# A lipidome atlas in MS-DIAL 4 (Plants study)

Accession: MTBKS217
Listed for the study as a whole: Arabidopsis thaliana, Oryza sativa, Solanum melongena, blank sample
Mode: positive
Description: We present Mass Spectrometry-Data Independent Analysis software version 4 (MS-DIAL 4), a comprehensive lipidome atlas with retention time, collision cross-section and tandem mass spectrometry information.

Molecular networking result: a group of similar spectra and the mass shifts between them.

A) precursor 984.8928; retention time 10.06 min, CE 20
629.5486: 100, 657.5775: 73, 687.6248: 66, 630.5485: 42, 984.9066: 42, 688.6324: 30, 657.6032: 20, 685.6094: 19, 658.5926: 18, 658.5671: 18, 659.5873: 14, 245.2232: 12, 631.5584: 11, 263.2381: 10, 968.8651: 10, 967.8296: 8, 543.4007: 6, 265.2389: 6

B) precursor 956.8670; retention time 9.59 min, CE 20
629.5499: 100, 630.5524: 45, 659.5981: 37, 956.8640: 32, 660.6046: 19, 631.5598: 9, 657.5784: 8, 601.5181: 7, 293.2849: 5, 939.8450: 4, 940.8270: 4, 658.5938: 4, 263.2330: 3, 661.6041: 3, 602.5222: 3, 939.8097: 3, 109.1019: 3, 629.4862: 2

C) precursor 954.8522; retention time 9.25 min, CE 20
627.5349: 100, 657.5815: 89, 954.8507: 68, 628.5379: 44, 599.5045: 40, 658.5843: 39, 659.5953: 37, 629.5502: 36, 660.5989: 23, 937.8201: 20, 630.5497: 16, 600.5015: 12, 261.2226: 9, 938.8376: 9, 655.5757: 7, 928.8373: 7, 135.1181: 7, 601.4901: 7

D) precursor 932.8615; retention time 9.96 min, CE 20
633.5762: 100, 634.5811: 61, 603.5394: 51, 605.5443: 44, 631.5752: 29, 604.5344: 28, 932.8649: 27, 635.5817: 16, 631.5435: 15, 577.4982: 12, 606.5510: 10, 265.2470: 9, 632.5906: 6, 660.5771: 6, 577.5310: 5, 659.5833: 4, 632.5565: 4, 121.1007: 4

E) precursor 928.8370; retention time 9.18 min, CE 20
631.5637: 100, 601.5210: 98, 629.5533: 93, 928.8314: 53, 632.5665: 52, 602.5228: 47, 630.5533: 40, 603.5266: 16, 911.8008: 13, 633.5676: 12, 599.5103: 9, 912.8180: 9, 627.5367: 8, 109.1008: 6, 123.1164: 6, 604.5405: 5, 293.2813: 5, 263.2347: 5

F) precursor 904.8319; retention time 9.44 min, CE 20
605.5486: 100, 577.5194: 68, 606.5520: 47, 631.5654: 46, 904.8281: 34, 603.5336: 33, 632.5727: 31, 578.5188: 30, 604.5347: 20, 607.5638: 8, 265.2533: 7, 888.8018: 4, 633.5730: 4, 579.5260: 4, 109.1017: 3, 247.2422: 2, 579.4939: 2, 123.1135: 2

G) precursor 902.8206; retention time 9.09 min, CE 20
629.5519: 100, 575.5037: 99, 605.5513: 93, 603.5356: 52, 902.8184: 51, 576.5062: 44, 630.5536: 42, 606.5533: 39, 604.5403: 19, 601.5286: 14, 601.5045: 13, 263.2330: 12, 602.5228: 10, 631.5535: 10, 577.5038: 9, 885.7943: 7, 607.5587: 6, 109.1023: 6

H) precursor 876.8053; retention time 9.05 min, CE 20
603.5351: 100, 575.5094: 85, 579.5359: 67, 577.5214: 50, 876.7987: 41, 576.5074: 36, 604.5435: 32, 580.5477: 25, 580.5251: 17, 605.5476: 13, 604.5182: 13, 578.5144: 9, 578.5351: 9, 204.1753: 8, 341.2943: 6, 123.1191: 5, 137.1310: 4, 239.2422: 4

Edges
E - G: 26.0163 (+C2H2)
F - G: 2.0113 (+H2)
G - H: 26.0153 (+C2H2)
A - G: 82.0722 (+C6H10)
B - E: 28.0300 (+C2H4)
C - E: 26.0152 (+C2H2)
D - F: 28.0296 (+C2H4)

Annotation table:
G: Lipid: TG 54:3 (C57H104O6, [M+NH4]+). Only the total of carbons and double bonds is known.
E: Ion C59H110NO6+, likely [M+NH4]+ of C59H106O6; structure open. Likely class: Glycerolipids.
F: Ion formula C57H110NO6+; adduct and structure open. Likely class: Glycerolipids.
H: Ion C55H106NO6+, likely [M+NH4]+ of C55H102O6; structure open. Likely class: Glycerolipids.
A: Ion formula C63H118NO6+; adduct and structure open. Likely class: Glycerolipids.
B: Ion formula C61H114NO6+; adduct and structure open. Likely class: Glycerolipids.
C: triacylglycerol; TG 58:5; C61H108O6; [M+NH4]+.
D: Ion formula C59H114NO6+; adduct and structure open. Likely class: Glycerolipids.
